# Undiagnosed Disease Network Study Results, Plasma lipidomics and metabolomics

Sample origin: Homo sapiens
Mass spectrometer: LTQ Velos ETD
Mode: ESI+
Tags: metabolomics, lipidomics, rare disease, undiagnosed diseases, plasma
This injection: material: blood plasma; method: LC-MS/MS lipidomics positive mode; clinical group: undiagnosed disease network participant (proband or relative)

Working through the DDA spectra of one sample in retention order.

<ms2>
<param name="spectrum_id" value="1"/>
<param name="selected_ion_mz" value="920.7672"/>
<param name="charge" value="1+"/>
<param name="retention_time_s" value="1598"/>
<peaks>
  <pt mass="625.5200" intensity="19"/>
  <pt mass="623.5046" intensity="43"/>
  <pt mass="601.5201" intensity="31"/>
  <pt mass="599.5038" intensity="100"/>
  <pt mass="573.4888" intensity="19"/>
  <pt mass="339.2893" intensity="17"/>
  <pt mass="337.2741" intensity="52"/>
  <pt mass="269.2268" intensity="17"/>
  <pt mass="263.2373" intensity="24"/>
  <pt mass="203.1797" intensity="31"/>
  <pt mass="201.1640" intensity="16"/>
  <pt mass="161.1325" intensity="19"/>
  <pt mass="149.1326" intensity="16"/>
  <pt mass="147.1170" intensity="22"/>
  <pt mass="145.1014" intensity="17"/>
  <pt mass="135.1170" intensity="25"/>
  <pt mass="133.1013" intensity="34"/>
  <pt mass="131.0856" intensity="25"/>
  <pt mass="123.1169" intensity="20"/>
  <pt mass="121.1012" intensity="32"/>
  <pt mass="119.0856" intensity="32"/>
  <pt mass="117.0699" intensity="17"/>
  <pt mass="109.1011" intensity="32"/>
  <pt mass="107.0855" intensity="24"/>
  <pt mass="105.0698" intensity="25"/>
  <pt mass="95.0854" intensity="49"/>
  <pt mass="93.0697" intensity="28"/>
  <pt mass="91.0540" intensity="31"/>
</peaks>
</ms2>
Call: Lipid: TG 56:8 (C59H98O6, [M+NH4]+).
Assigned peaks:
  625.5200 = C41H69O4+
  623.5046 = C41H67O4+
  601.5201 = C39H69O4+
  599.5038 = C39H67O4+
  573.4888 = C37H65O4+
  339.2893 = C21H39O3+
  337.2741 = C21H37O3+
  269.2268 = C20H29+
  263.2373 = C18H31O+
  203.1797 = C15H23+
  201.1640 = C15H21+
  161.1325 = C12H17+
  149.1326 = C11H17+
  147.1170 = C11H15+
  145.1014 = C11H13+
  135.1170 = C10H15+
  133.1013 = C10H13+
  131.0856 = C10H11+
  123.1169 = C9H15+
  121.1012 = C9H13+
  119.0856 = C9H11+
  117.0699 = C9H9+
  109.1011 = C8H13+
  107.0855 = C8H11+
  105.0698 = C8H9+
  95.0854 = C7H11+
  93.0697 = C7H9+
  91.0540 = C7H7+

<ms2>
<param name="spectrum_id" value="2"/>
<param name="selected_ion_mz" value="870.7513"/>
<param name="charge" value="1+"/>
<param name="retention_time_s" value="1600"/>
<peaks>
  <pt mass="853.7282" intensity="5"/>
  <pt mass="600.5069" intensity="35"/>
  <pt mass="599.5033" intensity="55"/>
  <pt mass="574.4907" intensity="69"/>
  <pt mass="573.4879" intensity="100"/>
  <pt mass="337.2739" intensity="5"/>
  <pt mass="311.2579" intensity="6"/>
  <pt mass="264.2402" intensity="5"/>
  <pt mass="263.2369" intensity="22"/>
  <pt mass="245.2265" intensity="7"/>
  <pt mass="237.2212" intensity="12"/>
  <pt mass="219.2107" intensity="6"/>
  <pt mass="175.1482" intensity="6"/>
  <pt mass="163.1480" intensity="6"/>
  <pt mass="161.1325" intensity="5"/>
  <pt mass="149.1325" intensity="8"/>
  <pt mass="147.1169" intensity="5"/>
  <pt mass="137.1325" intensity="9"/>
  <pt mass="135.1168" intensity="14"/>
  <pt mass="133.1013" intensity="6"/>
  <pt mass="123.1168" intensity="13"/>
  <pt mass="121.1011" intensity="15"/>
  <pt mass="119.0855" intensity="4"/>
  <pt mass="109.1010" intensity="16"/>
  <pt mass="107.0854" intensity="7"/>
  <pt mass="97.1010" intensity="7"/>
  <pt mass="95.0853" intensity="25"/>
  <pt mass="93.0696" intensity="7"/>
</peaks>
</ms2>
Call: triacylglycerol; TG 52:5; C55H96O6; [M+NH4]+.
Assigned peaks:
  853.7282 = C55H97O6+ (loss of NH3)
  599.5033 = C39H67O4+
  573.4879 = C37H65O4+
  337.2739 = C21H37O3+
  311.2579 = C19H35O3+
  263.2369 = C18H31O+
  245.2265 = C18H29+
  237.2212 = C16H29O+
  219.2107 = C16H27+
  175.1482 = C13H19+
  163.1480 = C12H19+
  161.1325 = C12H17+
  149.1325 = C11H17+
  147.1169 = C11H15+
  137.1325 = C10H17+
  135.1168 = C10H15+
  133.1013 = C10H13+
  123.1168 = C9H15+
  121.1011 = C9H13+
  119.0855 = C9H11+
  109.1010 = C8H13+
  107.0854 = C8H11+
  97.1010 = C7H13+
  95.0853 = C7H11+
  93.0696 = C7H9+

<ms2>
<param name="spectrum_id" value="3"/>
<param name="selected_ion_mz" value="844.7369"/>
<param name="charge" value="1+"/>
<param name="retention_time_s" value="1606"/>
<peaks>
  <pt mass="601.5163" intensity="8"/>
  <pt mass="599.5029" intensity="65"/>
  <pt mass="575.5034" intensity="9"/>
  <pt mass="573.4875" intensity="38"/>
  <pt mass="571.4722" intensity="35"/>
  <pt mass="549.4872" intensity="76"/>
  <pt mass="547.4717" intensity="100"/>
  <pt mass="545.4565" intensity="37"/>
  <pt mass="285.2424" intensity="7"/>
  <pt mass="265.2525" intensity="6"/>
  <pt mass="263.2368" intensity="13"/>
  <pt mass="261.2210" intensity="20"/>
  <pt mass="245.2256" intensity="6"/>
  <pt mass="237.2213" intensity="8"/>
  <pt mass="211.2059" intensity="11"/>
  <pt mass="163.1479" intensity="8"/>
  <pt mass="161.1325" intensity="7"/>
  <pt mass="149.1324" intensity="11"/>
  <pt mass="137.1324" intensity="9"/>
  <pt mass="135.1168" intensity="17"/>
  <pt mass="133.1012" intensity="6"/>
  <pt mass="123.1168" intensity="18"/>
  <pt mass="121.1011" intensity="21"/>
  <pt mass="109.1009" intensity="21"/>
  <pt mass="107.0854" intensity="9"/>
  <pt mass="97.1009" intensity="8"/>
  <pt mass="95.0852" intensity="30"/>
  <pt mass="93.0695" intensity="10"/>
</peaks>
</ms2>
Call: Lipid: TG 50:4 (C53H94O6, [M+NH4]+).
Assigned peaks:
  599.5029 = C39H67O4+
  575.5034 = C37H67O4+
  573.4875 = C37H65O4+
  571.4722 = C37H63O4+
  549.4872 = C35H65O4+
  547.4717 = C35H63O4+
  545.4565 = C35H61O4+
  285.2424 = C17H33O3+
  265.2525 = C18H33O+
  263.2368 = C18H31O+
  261.2210 = C18H29O+
  245.2256 = C18H29+
  237.2213 = C16H29O+
  211.2059 = C14H27O+
  163.1479 = C12H19+
  161.1325 = C12H17+
  149.1324 = C11H17+
  137.1324 = C10H17+
  135.1168 = C10H15+
  133.1012 = C10H13+
  123.1168 = C9H15+
  121.1011 = C9H13+
  109.1009 = C8H13+
  107.0854 = C8H11+
  97.1009 = C7H13+
  95.0852 = C7H11+
  93.0695 = C7H9+

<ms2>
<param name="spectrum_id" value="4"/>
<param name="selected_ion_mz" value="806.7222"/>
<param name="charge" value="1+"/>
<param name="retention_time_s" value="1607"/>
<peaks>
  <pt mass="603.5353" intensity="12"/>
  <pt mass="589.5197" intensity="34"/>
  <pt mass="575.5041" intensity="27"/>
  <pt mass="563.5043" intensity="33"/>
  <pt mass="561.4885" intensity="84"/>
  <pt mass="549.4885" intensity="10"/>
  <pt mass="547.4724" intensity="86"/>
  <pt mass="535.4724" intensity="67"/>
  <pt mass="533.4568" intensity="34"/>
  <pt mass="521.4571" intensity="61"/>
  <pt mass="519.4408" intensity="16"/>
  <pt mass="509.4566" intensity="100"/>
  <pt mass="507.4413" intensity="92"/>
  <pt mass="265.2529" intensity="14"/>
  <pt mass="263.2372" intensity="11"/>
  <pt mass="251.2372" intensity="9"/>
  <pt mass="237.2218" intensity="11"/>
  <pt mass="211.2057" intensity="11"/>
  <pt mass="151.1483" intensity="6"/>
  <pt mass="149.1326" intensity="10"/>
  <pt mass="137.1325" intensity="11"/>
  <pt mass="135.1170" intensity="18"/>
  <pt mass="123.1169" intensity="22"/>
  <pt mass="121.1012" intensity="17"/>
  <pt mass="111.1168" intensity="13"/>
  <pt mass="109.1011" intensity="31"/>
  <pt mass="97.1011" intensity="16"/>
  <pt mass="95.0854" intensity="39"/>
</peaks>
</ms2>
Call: Lipid: TG 47:2 (C50H92O6, [M+NH4]+).
Assigned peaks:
  603.5353 = C39H71O4+
  589.5197 = C38H69O4+
  575.5041 = C37H67O4+
  563.5043 = C36H67O4+
  561.4885 = C36H65O4+
  549.4885 = C35H65O4+
  547.4724 = C35H63O4+
  535.4724 = C34H63O4+
  533.4568 = C34H61O4+
  521.4571 = C33H61O4+
  519.4408 = C33H59O4+
  509.4566 = C32H61O4+
  507.4413 = C32H59O4+
  265.2529 = C18H33O+
  263.2372 = C18H31O+
  251.2372 = C17H31O+
  237.2218 = C16H29O+
  211.2057 = C14H27O+
  151.1483 = C11H19+
  149.1326 = C11H17+
  137.1325 = C10H17+
  135.1170 = C10H15+
  123.1169 = C9H15+
  121.1012 = C9H13+
  111.1168 = C8H15+
  109.1011 = C8H13+
  97.1011 = C7H13+
  95.0854 = C7H11+

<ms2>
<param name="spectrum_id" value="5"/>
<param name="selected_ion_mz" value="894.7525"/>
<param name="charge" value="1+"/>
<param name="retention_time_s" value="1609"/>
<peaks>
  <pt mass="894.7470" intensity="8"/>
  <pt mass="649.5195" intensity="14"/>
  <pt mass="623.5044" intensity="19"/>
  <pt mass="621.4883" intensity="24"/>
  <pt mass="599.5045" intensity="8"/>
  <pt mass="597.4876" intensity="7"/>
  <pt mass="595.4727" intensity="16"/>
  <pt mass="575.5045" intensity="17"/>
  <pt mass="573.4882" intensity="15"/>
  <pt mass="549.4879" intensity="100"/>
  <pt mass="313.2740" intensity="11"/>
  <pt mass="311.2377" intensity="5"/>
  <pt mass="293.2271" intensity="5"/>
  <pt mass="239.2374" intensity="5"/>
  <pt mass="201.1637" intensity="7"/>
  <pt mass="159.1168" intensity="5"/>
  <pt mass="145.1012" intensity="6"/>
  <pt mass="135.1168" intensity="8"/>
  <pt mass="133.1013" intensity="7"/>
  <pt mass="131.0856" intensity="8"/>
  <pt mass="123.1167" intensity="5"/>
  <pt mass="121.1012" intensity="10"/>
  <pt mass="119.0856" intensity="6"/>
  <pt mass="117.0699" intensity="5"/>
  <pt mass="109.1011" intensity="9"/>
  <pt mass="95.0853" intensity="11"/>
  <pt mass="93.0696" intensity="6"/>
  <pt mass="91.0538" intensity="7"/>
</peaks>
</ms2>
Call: Level 3: TG 54:7 | C57H96O6 | [M+NH4]+.
Assigned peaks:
  894.7470 = C57H100NO6+ (precursor)
  649.5195 = C43H69O4+
  623.5044 = C41H67O4+
  621.4883 = C41H65O4+
  599.5045 = C39H67O4+
  597.4876 = C39H65O4+
  595.4727 = C39H63O4+
  575.5045 = C37H67O4+
  573.4882 = C37H65O4+
  549.4879 = C35H65O4+
  313.2740 = C19H37O3+
  311.2377 = C22H31O+
  293.2271 = C22H29+
  239.2374 = C16H31O+
  201.1637 = C15H21+
  159.1168 = C12H15+
  145.1012 = C11H13+
  135.1168 = C10H15+
  133.1013 = C10H13+
  131.0856 = C10H11+
  123.1167 = C9H15+
  121.1012 = C9H13+
  119.0856 = C9H11+
  117.0699 = C9H9+
  109.1011 = C8H13+
  95.0853 = C7H11+
  93.0696 = C7H9+
  91.0538 = C7H7+

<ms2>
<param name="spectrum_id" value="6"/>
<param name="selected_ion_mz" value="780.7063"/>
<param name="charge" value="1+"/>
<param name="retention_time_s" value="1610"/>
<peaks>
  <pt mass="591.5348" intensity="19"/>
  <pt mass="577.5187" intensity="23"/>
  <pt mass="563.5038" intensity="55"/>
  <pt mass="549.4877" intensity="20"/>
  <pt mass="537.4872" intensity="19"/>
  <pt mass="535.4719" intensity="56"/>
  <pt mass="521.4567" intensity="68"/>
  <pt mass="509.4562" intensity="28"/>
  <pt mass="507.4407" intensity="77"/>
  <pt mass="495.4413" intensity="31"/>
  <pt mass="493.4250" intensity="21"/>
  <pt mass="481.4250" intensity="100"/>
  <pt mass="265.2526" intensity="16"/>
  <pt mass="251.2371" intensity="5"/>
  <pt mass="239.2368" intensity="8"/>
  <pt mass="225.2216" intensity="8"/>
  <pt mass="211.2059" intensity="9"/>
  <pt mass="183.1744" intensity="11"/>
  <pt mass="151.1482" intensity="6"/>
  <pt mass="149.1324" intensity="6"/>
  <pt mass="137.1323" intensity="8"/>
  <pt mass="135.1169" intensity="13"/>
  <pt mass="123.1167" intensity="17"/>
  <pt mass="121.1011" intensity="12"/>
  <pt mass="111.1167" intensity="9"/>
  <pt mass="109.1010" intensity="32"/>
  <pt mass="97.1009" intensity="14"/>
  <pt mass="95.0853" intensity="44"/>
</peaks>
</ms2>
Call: triacylglycerol; TG 45:1; C48H90O6; [M+NH4]+.
Assigned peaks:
  591.5348 = C38H71O4+ (loss of C10H23NO2)
  577.5187 = C37H69O4+
  563.5038 = C36H67O4+
  549.4877 = C35H65O4+
  537.4872 = C34H65O4+
  535.4719 = C34H63O4+
  521.4567 = C33H61O4+
  509.4562 = C32H61O4+
  507.4407 = C32H59O4+
  495.4413 = C31H59O4+
  493.4250 = C31H57O4+
  481.4250 = C30H57O4+
  265.2526 = C18H33O+
  251.2371 = C17H31O+
  239.2368 = C16H31O+
  225.2216 = C15H29O+
  211.2059 = C14H27O+
  183.1744 = C12H23O+
  151.1482 = C11H19+
  149.1324 = C11H17+
  137.1323 = C10H17+
  135.1169 = C10H15+
  123.1167 = C9H15+
  121.1011 = C9H13+
  111.1167 = C8H15+
  109.1010 = C8H13+
  97.1009 = C7H13+
  95.0853 = C7H11+

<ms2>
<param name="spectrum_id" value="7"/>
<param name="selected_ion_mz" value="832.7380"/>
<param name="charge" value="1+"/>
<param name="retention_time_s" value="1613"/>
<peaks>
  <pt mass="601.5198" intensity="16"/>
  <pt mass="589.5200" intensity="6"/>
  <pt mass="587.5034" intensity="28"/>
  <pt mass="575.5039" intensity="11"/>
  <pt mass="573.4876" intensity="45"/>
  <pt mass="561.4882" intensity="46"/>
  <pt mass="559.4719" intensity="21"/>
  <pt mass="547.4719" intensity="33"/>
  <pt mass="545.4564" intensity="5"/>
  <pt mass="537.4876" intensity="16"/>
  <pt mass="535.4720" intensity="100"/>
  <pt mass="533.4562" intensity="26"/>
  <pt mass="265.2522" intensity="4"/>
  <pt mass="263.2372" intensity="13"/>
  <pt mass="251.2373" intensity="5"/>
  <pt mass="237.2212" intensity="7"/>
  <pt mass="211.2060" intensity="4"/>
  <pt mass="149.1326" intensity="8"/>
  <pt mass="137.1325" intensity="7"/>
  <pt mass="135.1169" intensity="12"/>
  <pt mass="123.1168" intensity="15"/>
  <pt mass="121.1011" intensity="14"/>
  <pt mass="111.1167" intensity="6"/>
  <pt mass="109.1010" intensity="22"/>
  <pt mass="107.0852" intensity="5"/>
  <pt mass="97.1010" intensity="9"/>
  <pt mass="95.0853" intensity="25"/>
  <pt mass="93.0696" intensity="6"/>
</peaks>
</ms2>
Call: Level 3: TG 49:3 | C52H94O6 | [M+NH4]+.
Assigned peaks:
  601.5198 = C39H69O4+
  589.5200 = C38H69O4+
  587.5034 = C38H67O4+
  575.5039 = C37H67O4+
  573.4876 = C37H65O4+
  561.4882 = C36H65O4+
  559.4719 = C36H63O4+
  547.4719 = C35H63O4+
  545.4564 = C35H61O4+
  537.4876 = C34H65O4+
  535.4720 = C34H63O4+
  533.4562 = C34H61O4+
  263.2372 = C18H31O+
  251.2373 = C17H31O+
  237.2212 = C16H29O+
  211.2060 = C14H27O+
  149.1326 = C11H17+
  137.1325 = C10H17+
  135.1169 = C10H15+
  123.1168 = C9H15+
  121.1011 = C9H13+
  111.1167 = C8H15+
  109.1010 = C8H13+
  107.0852 = C8H11+
  97.1010 = C7H13+
  95.0853 = C7H11+
  93.0696 = C7H9+

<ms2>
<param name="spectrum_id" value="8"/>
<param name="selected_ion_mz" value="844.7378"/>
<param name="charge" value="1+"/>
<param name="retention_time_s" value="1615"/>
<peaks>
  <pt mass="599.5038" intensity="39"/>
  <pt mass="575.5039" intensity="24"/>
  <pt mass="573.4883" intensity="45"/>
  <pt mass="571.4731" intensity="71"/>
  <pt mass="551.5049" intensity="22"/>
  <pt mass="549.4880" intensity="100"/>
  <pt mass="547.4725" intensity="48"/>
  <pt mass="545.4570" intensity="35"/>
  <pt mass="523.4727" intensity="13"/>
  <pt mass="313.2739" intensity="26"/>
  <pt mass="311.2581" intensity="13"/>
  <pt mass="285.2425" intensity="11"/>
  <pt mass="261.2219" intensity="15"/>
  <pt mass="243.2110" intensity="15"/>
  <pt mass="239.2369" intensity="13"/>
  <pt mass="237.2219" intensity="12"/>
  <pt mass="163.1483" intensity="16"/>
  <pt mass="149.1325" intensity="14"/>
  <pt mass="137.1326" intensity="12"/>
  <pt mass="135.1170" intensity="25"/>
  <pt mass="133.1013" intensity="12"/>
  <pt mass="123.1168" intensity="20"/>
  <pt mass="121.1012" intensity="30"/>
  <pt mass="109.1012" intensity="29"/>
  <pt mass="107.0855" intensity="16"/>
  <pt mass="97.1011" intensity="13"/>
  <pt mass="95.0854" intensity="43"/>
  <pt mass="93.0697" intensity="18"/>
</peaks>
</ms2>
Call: Lipid: TG 50:4 (C53H94O6, [M+NH4]+). Only the total of carbons and double bonds is known.
Assigned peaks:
  599.5038 = C39H67O4+
  575.5039 = C37H67O4+
  573.4883 = C37H65O4+
  571.4731 = C37H63O4+
  551.5049 = C35H67O4+
  549.4880 = C35H65O4+
  547.4725 = C35H63O4+
  545.4570 = C35H61O4+
  523.4727 = C33H63O4+
  313.2739 = C19H37O3+
  311.2581 = C19H35O3+
  285.2425 = C17H33O3+
  261.2219 = C18H29O+
  243.2110 = C18H27+
  239.2369 = C16H31O+
  237.2219 = C16H29O+
  163.1483 = C12H19+
  149.1325 = C11H17+
  137.1326 = C10H17+
  135.1170 = C10H15+
  133.1013 = C10H13+
  123.1168 = C9H15+
  121.1012 = C9H13+
  109.1012 = C8H13+
  107.0855 = C8H11+
  97.1011 = C7H13+
  95.0854 = C7H11+
  93.0697 = C7H9+

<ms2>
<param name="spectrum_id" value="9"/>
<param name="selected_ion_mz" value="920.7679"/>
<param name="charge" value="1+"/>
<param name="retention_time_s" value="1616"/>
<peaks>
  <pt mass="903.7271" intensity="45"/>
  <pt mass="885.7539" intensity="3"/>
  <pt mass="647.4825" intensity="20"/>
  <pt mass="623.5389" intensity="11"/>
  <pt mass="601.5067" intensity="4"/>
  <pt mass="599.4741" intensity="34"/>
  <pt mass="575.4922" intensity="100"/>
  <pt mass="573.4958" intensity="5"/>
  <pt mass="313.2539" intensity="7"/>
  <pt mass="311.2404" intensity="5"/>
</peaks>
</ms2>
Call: The ion is C59H102NO6+. Confidence 0.91.
Assigned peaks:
  623.5389 = C42H71O3+
  575.4922 = C36H65NO4+•

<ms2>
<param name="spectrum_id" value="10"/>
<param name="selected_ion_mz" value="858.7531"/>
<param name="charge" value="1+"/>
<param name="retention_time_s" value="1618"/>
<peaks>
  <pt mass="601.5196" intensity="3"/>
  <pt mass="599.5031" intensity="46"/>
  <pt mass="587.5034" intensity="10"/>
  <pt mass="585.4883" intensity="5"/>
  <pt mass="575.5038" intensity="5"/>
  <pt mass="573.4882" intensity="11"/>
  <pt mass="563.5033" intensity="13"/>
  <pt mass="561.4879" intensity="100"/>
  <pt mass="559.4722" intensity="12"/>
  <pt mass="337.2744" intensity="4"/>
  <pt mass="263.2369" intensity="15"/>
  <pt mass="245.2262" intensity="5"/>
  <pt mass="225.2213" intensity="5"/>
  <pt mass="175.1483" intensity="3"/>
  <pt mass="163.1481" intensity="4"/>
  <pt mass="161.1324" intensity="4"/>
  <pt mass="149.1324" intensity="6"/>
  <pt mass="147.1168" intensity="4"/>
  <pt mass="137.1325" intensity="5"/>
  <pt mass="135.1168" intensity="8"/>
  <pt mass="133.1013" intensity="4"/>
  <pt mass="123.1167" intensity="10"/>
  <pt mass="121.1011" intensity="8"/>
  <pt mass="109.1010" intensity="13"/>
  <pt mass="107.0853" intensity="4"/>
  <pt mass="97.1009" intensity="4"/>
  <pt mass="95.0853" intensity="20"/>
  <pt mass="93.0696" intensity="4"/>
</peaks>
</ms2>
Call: triacylglycerol; TG 51:4; C54H96O6; [M+NH4]+.
Assigned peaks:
  599.5031 = C39H67O4+
  587.5034 = C38H67O4+
  585.4883 = C38H65O4+
  575.5038 = C37H67O4+
  573.4882 = C37H65O4+
  563.5033 = C36H67O4+
  561.4879 = C36H65O4+
  559.4722 = C36H63O4+
  337.2744 = C21H37O3+
  263.2369 = C18H31O+
  245.2262 = C18H29+
  225.2213 = C15H29O+
  161.1324 = C12H17+
  149.1324 = C11H17+
  137.1325 = C10H17+
  135.1168 = C10H15+
  133.1013 = C10H13+
  123.1167 = C9H15+
  121.1011 = C9H13+
  109.1010 = C8H13+
  107.0853 = C8H11+
  97.1009 = C7H13+
  95.0853 = C7H11+
  93.0696 = C7H9+

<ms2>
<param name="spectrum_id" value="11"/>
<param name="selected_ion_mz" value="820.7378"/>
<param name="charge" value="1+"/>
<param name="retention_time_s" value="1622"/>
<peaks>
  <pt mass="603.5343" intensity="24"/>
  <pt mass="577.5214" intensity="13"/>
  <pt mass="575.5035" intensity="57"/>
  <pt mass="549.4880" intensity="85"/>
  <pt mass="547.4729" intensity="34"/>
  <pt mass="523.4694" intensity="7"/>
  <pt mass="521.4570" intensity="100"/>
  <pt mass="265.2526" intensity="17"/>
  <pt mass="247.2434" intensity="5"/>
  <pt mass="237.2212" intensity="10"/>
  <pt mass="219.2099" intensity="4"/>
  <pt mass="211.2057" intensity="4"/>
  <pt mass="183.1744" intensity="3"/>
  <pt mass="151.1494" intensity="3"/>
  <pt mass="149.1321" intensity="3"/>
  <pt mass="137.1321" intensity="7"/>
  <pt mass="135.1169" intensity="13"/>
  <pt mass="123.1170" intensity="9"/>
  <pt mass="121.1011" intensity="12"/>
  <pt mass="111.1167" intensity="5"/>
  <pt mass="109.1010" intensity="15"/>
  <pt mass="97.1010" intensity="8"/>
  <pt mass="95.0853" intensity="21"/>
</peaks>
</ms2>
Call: Level 3: TG 48:2 | C51H94O6 | [M+NH4]+. Only the total of carbons and double bonds is known.
Assigned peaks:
  603.5343 = C39H71O4+
  575.5035 = C37H67O4+
  549.4880 = C35H65O4+
  547.4729 = C35H63O4+
  521.4570 = C33H61O4+
  265.2526 = C18H33O+
  237.2212 = C16H29O+
  211.2057 = C14H27O+
  137.1321 = C10H17+
  135.1169 = C10H15+
  123.1170 = C9H15+
  121.1011 = C9H13+
  111.1167 = C8H15+
  109.1010 = C8H13+
  97.1010 = C7H13+
  95.0853 = C7H11+

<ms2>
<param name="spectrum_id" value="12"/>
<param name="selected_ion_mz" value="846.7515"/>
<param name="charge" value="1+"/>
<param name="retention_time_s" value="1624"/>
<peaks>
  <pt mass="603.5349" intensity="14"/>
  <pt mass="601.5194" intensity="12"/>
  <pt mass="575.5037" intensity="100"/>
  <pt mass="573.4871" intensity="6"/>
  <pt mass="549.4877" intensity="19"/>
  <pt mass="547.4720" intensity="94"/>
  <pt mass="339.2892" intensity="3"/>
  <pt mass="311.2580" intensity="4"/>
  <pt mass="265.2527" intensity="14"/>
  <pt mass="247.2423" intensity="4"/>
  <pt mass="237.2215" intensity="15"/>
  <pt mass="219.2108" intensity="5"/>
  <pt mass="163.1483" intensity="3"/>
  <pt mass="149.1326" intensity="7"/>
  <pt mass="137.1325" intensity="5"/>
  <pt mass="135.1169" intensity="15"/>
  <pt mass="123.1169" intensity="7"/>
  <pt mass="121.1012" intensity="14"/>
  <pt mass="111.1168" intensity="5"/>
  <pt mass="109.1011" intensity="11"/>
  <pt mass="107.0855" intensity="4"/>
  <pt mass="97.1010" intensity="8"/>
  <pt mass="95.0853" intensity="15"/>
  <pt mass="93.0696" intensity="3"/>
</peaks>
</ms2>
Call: Lipid: TG 50:3 (C53H96O6, [M+NH4]+).
Assigned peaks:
  603.5349 = C39H71O4+
  601.5194 = C39H69O4+
  575.5037 = C37H67O4+
  573.4871 = C37H65O4+
  549.4877 = C35H65O4+
  547.4720 = C35H63O4+
  311.2580 = C19H35O3+
  265.2527 = C18H33O+
  247.2423 = C18H31+
  237.2215 = C16H29O+
  219.2108 = C16H27+
  149.1326 = C11H17+
  137.1325 = C10H17+
  135.1169 = C10H15+
  123.1169 = C9H15+
  121.1012 = C9H13+
  111.1168 = C8H15+
  109.1011 = C8H13+
  97.1010 = C7H13+
  95.0853 = C7H11+
